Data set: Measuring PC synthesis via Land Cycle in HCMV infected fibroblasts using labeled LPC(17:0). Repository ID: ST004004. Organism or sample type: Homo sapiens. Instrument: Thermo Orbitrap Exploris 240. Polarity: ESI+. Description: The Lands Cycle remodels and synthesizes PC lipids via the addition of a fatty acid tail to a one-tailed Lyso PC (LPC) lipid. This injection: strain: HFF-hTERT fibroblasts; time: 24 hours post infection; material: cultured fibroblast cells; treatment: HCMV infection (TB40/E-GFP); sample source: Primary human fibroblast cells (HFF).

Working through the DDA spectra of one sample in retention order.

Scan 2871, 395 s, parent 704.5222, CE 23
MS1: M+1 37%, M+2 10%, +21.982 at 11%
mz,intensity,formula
184.0733,100,C5H15NO4P+
704.5212,20,precursor
Interpretation: [M+H]+ of PC 30:1, C38H74NO8P.

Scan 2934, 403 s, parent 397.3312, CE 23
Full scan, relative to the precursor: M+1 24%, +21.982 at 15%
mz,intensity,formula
397.3308,100,precursor
127.1116,13,C8H15O+
155.1430,12,C10H19O+
81.0699,9,C6H9+
57.0699,7,C4H9+
71.0855,3,C5H11+
99.0804,2,C6H11O+
95.0855,2,C7H11+
109.1010,2,C8H13+
137.1322,2,C10H17+
85.1011,1,C6H13+
67.0542,1,C5H7+
228.9694,1,
225.1850,1,C14H25O2+
145.1224,1,C8H17O2+
83.0854,1,C6H11+
Interpretation: The ion is C24H45O4+. Likely class: Fatty Acyls. Possibly formed in the source.

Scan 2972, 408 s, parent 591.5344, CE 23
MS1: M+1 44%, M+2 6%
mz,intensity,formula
265.2527,100,C18H33O+
81.0699,78,C6H9+
95.0857,69,C7H11+
266.2563,68,
83.0856,68,C6H11+
97.1013,64,C7H13+
253.2525,61,C17H33O+
109.1014,60,C8H13+
591.5330,55,precursor
254.2559,50,
69.0698,35,C5H9+
71.0855,31,C5H11+
123.1165,30,C9H15+
228.9644,29,
135.1171,28,C10H15+
124.1204,28,
111.1168,28,C8H15+
96.0891,25,
Interpretation: The ion is C38H71O4+. Likely class: Glycerolipids.

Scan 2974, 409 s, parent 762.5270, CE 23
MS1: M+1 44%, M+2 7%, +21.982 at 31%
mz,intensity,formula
577.5184,100,C37H69O4+
184.0732,11,
621.4838,5,C34H70O7P+
578.5248,4,
Interpretation: PS 34:1, C40H76NO10P, [M+H]+; phosphatidylserine by its class-specific fragments.

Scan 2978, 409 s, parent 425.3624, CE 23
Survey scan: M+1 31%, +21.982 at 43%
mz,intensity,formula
425.3622,100,precursor
155.1429,11,C10H19O+
81.0699,8,C6H9+
127.1117,5,C8H15O+
71.0855,4,C5H11+
95.0854,4,C7H11+
57.0699,3,C4H9+
183.1744,2,C12H23O+
109.1010,2,C8H13+
85.1012,2,C6H13+
137.1324,2,C10H17+
83.0855,1,C6H11+
99.0806,1,C6H11O+
67.0543,1,C5H7+
252.7752,1,
198.8763,1,
228.0641,1,
56.9653,1,
Interpretation: The ion is C26H49O4+.

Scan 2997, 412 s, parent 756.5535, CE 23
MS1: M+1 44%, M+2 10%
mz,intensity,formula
184.0733,100,C5H15NO4P+
756.5527,21,precursor
Interpretation: Likely formula C42H78NO8P ([M+H]+, ion C42H79NO8P+). Likely class: Glycerophospholipids.

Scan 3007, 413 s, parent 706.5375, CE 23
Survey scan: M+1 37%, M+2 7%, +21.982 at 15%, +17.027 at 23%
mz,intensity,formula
184.0731,100,C5H15NO4P+
706.5351,16,precursor
185.0769,8,
186.0776,6,
Interpretation: Likely formula C38H76NO8P ([M+H]+, ion C38H77NO8P+). Likely class: Glycerophospholipids.

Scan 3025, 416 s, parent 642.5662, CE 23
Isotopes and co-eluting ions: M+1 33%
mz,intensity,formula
135.0804,100,C9H11O+
355.3196,89,C22H43O3+
191.1069,84,C12H15O2+
336.0210,70,
110.0597,63,C6H8NO+
118.1237,53,
Interpretation: Ion formula probably C38H76NO6+.

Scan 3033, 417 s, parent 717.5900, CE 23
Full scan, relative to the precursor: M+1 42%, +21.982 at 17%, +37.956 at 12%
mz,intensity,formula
184.0733,100,C5H15NO4P+
717.5894,2,precursor
Interpretation: [M+H]+ of SM 35:1;O2, C40H81N2O6P.

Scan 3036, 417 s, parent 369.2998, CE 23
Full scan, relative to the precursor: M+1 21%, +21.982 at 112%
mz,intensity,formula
369.2997,100,precursor
127.1117,25,C8H15O+
57.0699,13,C4H9+
81.0699,7,C6H9+
99.0804,4,C6H11O+
109.1012,4,C8H13+
155.1430,1,C10H19O+
71.0856,1,C5H11+
225.1846,1,C14H25O2+
67.0542,1,C5H7+
145.1224,1,
59.0491,1,
Interpretation: The ion is C22H41O4+. Likely class: Fatty Acyls.

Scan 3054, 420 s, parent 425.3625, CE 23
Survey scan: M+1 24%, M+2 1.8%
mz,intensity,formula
425.3626,100,precursor
81.0699,7,C6H9+
155.1433,6,C10H19O+
57.0699,5,C4H9+
127.1118,5,C8H15O+
183.1743,4,C12H23O+
71.0856,3,C5H11+
95.0856,3,C7H11+
99.0805,2,C6H11O+
109.1013,2,C8H13+
85.1012,2,C6H13+
137.1325,1,C10H17+
83.0857,1,C6H11+
228.9660,1,
211.2052,1,C14H27O+
67.0542,1,C5H7+
Interpretation: The ion is C26H49O4+. Possibly formed in the source.

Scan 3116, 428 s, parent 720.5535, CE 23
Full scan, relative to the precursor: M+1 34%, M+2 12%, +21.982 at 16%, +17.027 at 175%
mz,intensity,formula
184.0732,100,C5H15NO4P+
720.5508,19,precursor
185.0769,4,
186.0778,3,
Interpretation: [M+H]+ of PC 31:0, C39H78NO8P.

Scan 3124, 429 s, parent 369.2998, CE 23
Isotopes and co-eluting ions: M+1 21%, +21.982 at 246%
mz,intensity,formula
369.2997,100,precursor
127.1117,25,C8H15O+
57.0699,12,C4H9+
81.0699,7,C6H9+
99.0804,4,C6H11O+
109.1010,3,C8H13+
155.1432,2,C10H19O+
71.0854,1,C5H11+
225.1847,1,C14H25O2+
67.0542,1,
145.1221,1,
Interpretation: The ion is C22H41O4+. Likely class: Fatty Acyls. Possibly formed in the source.

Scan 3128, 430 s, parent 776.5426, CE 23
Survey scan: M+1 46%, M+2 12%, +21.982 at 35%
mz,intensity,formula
591.5339,100,C38H71O4+
184.0732,24,
635.4998,5,C35H72O7P+
592.5355,4,
Interpretation: phosphatidylserine; PS 35:1; C41H78NO10P; [M+H]+.

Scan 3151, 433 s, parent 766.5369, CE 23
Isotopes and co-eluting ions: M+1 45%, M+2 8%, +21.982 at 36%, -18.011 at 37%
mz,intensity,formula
625.5179,100,C41H69O4+
339.2892,12,C21H39O3+
184.0733,8,C5H15NO4P+
766.5381,6,precursor
707.4598,5,
583.4690,5,C31H68O7P+
626.5214,3,
Interpretation: The ion is C43H77NO8P+. Likely class: Glycerophospholipids.

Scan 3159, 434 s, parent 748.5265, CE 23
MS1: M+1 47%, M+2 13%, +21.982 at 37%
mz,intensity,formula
184.0730,100,C5H15NO4P+
359.2574,79,C23H35O3+
390.2762,29,C20H41NO4P+
185.0767,17,
385.2727,8,C25H37O3+
186.0773,8,
689.4937,3,
119.0850,3,
361.2731,3,
95.0853,2,
201.1634,2,
364.2614,2,
563.5018,2,
129.0542,2,
131.0850,2,
Interpretation: The ion is C43H75NO7P+. Likely class: Glycerophospholipids.

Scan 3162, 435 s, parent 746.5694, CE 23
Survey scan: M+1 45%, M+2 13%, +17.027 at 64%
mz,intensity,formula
184.0731,100,C5H15NO4P+
746.5674,24,precursor
Interpretation: [M+H]+ of PC 33:1, C41H80NO8P.

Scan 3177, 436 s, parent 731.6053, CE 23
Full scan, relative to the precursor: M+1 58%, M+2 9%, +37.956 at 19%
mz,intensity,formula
184.0731,100,C5H15NO4P+
590.5217,3,
Interpretation: The ion is C41H84N2O6P+. Likely class: Sphingolipids.

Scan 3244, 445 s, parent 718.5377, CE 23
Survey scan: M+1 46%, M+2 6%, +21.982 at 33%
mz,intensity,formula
577.5186,100,C37H69O4+
184.0733,24,C5H15NO4P+
578.5220,4,
Interpretation: The ion is C39H77NO8P+. Likely class: Glycerophospholipids.

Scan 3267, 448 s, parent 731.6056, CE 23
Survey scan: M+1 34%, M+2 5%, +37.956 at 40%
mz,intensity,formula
184.0732,100,C5H15NO4P+
590.5219,4,
731.6088,3,precursor
Interpretation: The ion is C41H84N2O6P+. Likely class: Sphingolipids.
